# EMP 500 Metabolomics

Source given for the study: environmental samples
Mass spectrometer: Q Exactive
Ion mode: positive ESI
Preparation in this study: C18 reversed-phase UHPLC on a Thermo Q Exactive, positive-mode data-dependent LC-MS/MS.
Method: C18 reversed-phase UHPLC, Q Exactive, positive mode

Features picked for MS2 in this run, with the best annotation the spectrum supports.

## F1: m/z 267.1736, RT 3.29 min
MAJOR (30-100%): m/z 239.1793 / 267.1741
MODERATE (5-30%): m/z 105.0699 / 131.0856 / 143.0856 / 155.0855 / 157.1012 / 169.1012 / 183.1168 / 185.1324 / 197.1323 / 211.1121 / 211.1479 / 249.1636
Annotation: Composition C19H23O+; not identified further.
Peak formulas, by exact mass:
m/z 267.1741 precursor
m/z 249.1636 C19H21+ loss of H2O
m/z 239.1793 C18H23+ loss of CO
m/z 211.1479 C16H19+ loss of C3H4O
m/z 211.1121 C15H15O+ loss of C4H8
m/z 197.1323 C15H17+ loss of C4H6O
m/z 185.1324 C14H17+ loss of C5H6O
m/z 183.1168 C14H15+ loss of C5H8O
m/z 169.1012 C13H13+ loss of C6H10O
m/z 157.1012 C12H13+
m/z 155.0855 C12H11+
m/z 143.0856 C11H11+
m/z 105.0699 C8H9+

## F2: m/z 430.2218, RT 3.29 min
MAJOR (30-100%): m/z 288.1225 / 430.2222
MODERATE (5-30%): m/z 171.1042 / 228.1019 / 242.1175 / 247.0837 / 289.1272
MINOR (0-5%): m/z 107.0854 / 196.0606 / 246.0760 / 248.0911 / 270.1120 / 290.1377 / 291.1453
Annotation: Composition C24H32NO6+; not identified further.
Peak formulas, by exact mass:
m/z 430.2222 precursor
m/z 290.1377 C16H20NO4+
m/z 288.1225 C16H18NO4+
m/z 248.0911 C13H14NO4+
m/z 246.0760 C13H12NO4+
m/z 242.1175 C15H16NO2+
m/z 228.1019 C14H14NO2+
m/z 171.1042 C12H13N+•

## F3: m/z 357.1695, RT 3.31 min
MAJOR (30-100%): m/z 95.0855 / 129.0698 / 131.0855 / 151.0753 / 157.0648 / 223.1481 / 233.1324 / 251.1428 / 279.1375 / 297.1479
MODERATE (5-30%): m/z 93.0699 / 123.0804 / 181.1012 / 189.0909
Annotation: Composition C21H25O5+; not identified further.
Peak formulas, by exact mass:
m/z 297.1479 C19H21O3+ loss of C2H4O2
m/z 279.1375 C19H19O2+ loss of C2H6O3
m/z 251.1428 C18H19O+
m/z 233.1324 C18H17+
m/z 223.1481 C17H19+
m/z 189.0909 C12H13O2+
m/z 181.1012 C14H13+
m/z 157.0648 C11H9O+
m/z 151.0753 C9H11O2+
m/z 129.0698 C10H9+
m/z 123.0804 C8H11O+
m/z 95.0855 C7H11+
m/z 93.0699 C7H9+

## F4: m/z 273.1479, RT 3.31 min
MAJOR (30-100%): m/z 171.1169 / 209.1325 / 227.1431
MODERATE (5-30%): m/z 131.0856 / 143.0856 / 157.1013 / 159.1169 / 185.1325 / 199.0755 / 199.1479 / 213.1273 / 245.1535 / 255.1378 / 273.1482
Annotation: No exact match. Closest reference: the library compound, C=C1C(=O)OC2C1CCC(C)C(CCC(=O)O)C2(C)O ([M+H-2H2O]+ 247.1329), shifted by +26.0157 (+C2H2). Ion formula C17H21O3+. The link is tentative.
Peak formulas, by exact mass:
m/z 273.1482 precursor
m/z 255.1378 C17H19O2+ loss of H2O
m/z 245.1535 C16H21O2+ loss of CO
m/z 227.1431 C16H19O+ loss of CH2O2
m/z 213.1273 C15H17O+ loss of C2H4O2
m/z 209.1325 C16H17+ loss of CH2O2 + H2O
m/z 199.1479 C15H19+ loss of C2H2O3
m/z 199.0755 C13H11O2+ loss of C4H10O
m/z 185.1325 C14H17+ loss of C3H4O3
m/z 171.1169 C13H15+
m/z 159.1169 C12H15+
m/z 157.1013 C12H13+
m/z 143.0856 C11H11+

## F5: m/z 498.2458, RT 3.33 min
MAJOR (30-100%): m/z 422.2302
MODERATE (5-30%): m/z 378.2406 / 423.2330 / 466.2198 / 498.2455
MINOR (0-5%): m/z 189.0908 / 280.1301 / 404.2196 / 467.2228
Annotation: Ion C26H37NNaO7+, likely [M+Na]+ of C26H37NO7; structure open.
Peak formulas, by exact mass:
m/z 498.2455 precursor
m/z 466.2198 C25H33NNaO6+ loss of CH4O
m/z 422.2302 C24H33NNaO4+ loss of C2H4O3
m/z 378.2406 C23H33NNaO2+

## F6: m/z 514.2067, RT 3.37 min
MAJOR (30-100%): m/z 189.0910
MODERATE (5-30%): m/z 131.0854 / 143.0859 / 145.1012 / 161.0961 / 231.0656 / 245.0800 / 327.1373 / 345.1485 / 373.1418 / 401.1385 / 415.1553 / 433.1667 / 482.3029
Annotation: Ion C27H32NO9+, likely [M+NH4]+ of C27H28O9; structure open.
Peak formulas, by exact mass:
m/z 415.1553 C26H23O5+ loss of CH9NO4
m/z 401.1385 C25H21O5+
m/z 345.1485 C23H21O3+
m/z 245.0800 C14H13O4+
m/z 231.0656 C13H11O4+
m/z 189.0910 C12H13O2+
m/z 161.0961 C11H13O+
m/z 143.0859 C11H11+

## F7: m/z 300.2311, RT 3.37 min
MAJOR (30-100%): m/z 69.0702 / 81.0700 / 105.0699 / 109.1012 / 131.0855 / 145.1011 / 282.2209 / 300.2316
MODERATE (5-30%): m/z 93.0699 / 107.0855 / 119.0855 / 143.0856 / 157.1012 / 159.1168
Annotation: Composition C20H30NO+; not identified further.
Peak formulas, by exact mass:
m/z 300.2316 precursor
m/z 282.2209 C20H28N+ loss of H2O
m/z 159.1168 C12H15+
m/z 157.1012 C12H13+
m/z 143.0856 C11H11+
m/z 119.0855 C9H11+
m/z 109.1012 C8H13+
m/z 107.0855 C8H11+
m/z 105.0699 C8H9+
m/z 93.0699 C7H9+
m/z 81.0700 C6H9+
m/z 69.0702 C5H9+

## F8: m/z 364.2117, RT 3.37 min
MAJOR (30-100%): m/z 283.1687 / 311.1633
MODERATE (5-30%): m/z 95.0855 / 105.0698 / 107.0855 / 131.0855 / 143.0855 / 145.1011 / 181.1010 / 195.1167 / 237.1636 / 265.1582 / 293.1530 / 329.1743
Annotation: Ion C20H30NO5+, likely [M+NH4]+ of C20H26O5; structure open.
Peak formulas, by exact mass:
m/z 329.1743 C20H25O4+ loss of H2O + NH3
m/z 311.1633 C20H23O3+ loss of 2 H2O + NH3
m/z 293.1530 C20H21O2+ loss of H9NO3
m/z 283.1687 C19H23O2+ loss of CH7NO3
m/z 265.1582 C19H21O+ loss of CH9NO4
m/z 237.1636 C18H21+
m/z 195.1167 C15H15+
m/z 181.1010 C14H13+
m/z 143.0855 C11H11+
m/z 107.0855 C8H11+
m/z 105.0698 C8H9+
m/z 95.0855 C7H11+

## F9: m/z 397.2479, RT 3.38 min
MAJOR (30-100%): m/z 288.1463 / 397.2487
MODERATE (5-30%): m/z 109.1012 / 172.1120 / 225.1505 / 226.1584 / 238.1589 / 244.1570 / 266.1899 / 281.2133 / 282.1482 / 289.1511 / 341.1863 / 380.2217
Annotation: Composition C24H33N2O3+; not identified further. Another ion of the same compound would help confirm this.
Peak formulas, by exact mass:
m/z 397.2487 precursor
m/z 380.2217 C24H30NO3+ loss of NH3
m/z 341.1863 C20H25N2O3+ loss of C4H8
m/z 288.1463 C16H20N2O3+•
m/z 282.1482 C18H20NO2+
m/z 281.2133 C20H27N+•
m/z 266.1899 C19H24N+
m/z 244.1570 C15H20N2O+•
m/z 238.1589 C17H20N+
m/z 226.1584 C16H20N+
m/z 225.1505 C16H19N+•
m/z 172.1120 C12H14N+
m/z 109.1012 C8H13+

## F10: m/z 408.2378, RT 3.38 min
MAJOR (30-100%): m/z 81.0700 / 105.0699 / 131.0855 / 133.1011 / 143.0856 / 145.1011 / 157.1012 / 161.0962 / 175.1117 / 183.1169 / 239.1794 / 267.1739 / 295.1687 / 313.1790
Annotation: Ion C22H34NO6+, likely [M+NH4]+ of C22H30O6; structure open.
Peak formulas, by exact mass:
m/z 313.1790 C20H25O3+ loss of C2H9NO3
m/z 295.1687 C20H23O2+
m/z 267.1739 C19H23O+
m/z 239.1794 C18H23+
m/z 183.1169 C14H15+
m/z 175.1117 C12H15O+
m/z 161.0962 C11H13O+
m/z 157.1012 C12H13+
m/z 143.0856 C11H11+
m/z 133.1011 C10H13+
m/z 105.0699 C8H9+
m/z 81.0700 C6H9+

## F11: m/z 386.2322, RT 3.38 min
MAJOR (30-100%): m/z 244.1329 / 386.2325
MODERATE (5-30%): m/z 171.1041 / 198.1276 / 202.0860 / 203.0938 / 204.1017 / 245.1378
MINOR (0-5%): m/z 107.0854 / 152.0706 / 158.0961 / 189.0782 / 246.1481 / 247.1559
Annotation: Composition C23H32NO4+; not identified further.
Peak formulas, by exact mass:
m/z 386.2325 precursor
m/z 246.1481 C15H20NO2+
m/z 244.1329 C15H18NO2+
m/z 204.1017 C12H14NO2+
m/z 202.0860 C12H12NO2+
m/z 198.1276 C14H16N+
m/z 171.1041 C12H13N+•

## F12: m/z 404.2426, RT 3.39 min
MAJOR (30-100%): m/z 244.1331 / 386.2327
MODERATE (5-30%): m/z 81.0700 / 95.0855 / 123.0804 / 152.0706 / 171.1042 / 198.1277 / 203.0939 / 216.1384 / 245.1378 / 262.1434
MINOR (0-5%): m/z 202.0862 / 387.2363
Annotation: Ion C23H34NO5+, likely [M+H]+ of C23H33NO5; structure open.
Peak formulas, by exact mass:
m/z 386.2327 C23H32NO4+ loss of H2O
m/z 262.1434 C15H20NO3+
m/z 244.1331 C15H18NO2+
m/z 216.1384 C14H18NO+
m/z 202.0862 C12H12NO2+
m/z 198.1277 C14H16N+
m/z 171.1042 C12H13N+•
m/z 152.0706 C8H10NO2+
m/z 123.0804 C8H11O+
m/z 95.0855 C7H11+
m/z 81.0700 C6H9+

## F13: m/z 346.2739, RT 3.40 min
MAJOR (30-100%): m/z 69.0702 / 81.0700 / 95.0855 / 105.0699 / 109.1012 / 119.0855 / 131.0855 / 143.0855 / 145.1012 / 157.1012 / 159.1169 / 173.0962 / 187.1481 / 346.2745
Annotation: Ion C22H36NO2+, likely [M+H]+ of C22H35NO2; structure open.
Candidates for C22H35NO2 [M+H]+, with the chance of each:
Himbacine, CC1OC(=O)C2CC3CCCCC3C(C=CC3CCCC(C)N3C)C12 (12%)
C=C(C1C2CCCCC2CC2C(=O)OC(C)C21)C1CCCC(C)N1C (6%)
something else (82%)
Peak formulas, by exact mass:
m/z 346.2745 precursor
m/z 187.1481 C14H19+
m/z 173.0962 C12H13O+
m/z 159.1169 C12H15+
m/z 157.1012 C12H13+
m/z 143.0855 C11H11+
m/z 119.0855 C9H11+
m/z 109.1012 C8H13+
m/z 105.0699 C8H9+
m/z 95.0855 C7H11+
m/z 81.0700 C6H9+
m/z 69.0702 C5H9+

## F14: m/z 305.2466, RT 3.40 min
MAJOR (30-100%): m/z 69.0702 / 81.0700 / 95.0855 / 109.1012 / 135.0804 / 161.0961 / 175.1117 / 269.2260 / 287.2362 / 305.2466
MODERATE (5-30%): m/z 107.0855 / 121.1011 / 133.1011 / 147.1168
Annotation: Composition C20H33O2+; not identified further.
Peak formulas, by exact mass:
m/z 305.2466 precursor
m/z 287.2362 C20H31O+ loss of H2O
m/z 269.2260 C20H29+ loss of 2 H2O
m/z 175.1117 C12H15O+
m/z 161.0961 C11H13O+
m/z 147.1168 C11H15+
m/z 135.0804 C9H11O+
m/z 133.1011 C10H13+
m/z 121.1011 C9H13+
m/z 109.1012 C8H13+
m/z 107.0855 C8H11+
m/z 95.0855 C7H11+
m/z 81.0700 C6H9+
m/z 69.0702 C5H9+

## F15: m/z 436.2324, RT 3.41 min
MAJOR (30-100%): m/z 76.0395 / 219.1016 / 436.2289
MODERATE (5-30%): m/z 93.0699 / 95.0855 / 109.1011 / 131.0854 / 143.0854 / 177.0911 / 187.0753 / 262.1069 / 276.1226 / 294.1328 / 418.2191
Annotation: Ion formula probably C23H34NO7+.
Peak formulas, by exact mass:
m/z 436.2289 precursor
m/z 294.1328 C15H20NO5+
m/z 276.1226 C15H18NO4+
m/z 262.1069 C14H16NO4+
m/z 219.1016 C13H15O3+
m/z 187.0753 C12H11O2+
m/z 177.0911 C11H13O2+
m/z 143.0854 C11H11+
m/z 109.1011 C8H13+
m/z 95.0855 C7H11+
m/z 93.0699 C7H9+
m/z 76.0395 C2H6NO2+

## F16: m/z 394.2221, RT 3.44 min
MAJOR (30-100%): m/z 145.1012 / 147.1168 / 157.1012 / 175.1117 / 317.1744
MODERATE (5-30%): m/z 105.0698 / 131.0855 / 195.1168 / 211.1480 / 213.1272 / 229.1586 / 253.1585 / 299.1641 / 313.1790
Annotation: Ion C21H32NO6+, likely [M+NH4]+ of C21H28O6; structure open.
Peak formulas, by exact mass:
m/z 317.1744 C19H25O4+ loss of C2H7NO2
m/z 313.1790 C20H25O3+ loss of CH7NO3
m/z 299.1641 C19H23O3+ loss of C2H9NO3
m/z 253.1585 C18H21O+
m/z 229.1586 C16H21O+
m/z 213.1272 C15H17O+
m/z 211.1480 C16H19+
m/z 195.1168 C15H15+
m/z 175.1117 C12H15O+
m/z 157.1012 C12H13+
m/z 147.1168 C11H15+
m/z 105.0698 C8H9+

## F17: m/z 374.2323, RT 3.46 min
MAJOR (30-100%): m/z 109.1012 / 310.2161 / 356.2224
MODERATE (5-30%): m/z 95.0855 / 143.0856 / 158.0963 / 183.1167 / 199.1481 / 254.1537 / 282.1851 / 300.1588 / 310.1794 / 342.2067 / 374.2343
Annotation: Ion C22H32NO4+, likely [M+H]+ of C22H31NO4; structure open.
Peak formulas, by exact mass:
m/z 374.2343 precursor
m/z 356.2224 C22H30NO3+ loss of H2O
m/z 342.2067 C21H28NO3+ loss of CH4O
m/z 310.2161 C21H28NO+ loss of CH2O2 + H2O
m/z 310.1794 C20H24NO2+ loss of C2H8O2
m/z 300.1588 C18H22NO3+ loss of C4H10O
m/z 282.1851 C19H24NO+ loss of C3H8O3
m/z 254.1537 C17H20NO+
m/z 199.1481 C15H19+
m/z 183.1167 C14H15+
m/z 158.0963 C11H12N+
m/z 143.0856 C11H11+
m/z 109.1012 C8H13+
m/z 95.0855 C7H11+

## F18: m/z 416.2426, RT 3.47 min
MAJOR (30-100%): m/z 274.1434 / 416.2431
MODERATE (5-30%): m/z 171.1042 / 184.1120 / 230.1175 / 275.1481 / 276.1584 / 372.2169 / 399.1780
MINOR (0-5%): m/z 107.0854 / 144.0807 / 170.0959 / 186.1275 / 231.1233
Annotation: Composition C24H34NO5+; not identified further.
Peak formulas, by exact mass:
m/z 416.2431 precursor
m/z 372.2169 C22H30NO4+ loss of C2H4O
m/z 276.1584 C16H22NO3+
m/z 274.1434 C16H20NO3+
m/z 230.1175 C14H16NO2+
m/z 186.1275 C13H16N+
m/z 184.1120 C13H14N+
m/z 170.0959 C12H12N+
m/z 107.0854 C8H11+

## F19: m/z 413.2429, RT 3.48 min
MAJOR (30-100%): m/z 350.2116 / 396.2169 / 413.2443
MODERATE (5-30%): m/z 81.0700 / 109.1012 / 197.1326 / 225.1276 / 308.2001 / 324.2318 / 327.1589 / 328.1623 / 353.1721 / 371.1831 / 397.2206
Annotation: Ion formula probably C24H33N2O4+.
Peak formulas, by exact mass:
m/z 413.2443 precursor
m/z 396.2169 C24H30NO4+ loss of NH3
m/z 350.2116 C23H28NO2+ loss of CH5NO2
m/z 327.1589 C20H23O4+ loss of C4H10N2
m/z 324.2318 C22H30NO+ loss of C2H3NO3
m/z 308.2001 C21H26NO+
m/z 225.1276 C16H17O+
m/z 197.1326 C15H17+
m/z 109.1012 C8H13+
m/z 81.0700 C6H9+

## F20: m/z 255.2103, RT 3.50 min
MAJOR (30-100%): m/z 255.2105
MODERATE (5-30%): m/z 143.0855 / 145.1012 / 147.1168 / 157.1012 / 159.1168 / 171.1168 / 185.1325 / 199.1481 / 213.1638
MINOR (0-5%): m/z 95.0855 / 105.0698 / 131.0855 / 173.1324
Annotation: Composition C19H27+; not identified further.
Peak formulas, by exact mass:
m/z 255.2105 precursor
m/z 213.1638 C16H21+ loss of C3H6
m/z 199.1481 C15H19+ loss of C4H8
m/z 185.1325 C14H17+ loss of C5H10
m/z 173.1324 C13H17+ loss of C6H10
m/z 171.1168 C13H15+ loss of C6H12
m/z 159.1168 C12H15+ loss of C7H12
m/z 157.1012 C12H13+ loss of C7H14
m/z 147.1168 C11H15+
m/z 143.0855 C11H11+
m/z 105.0698 C8H9+
m/z 95.0855 C7H11+
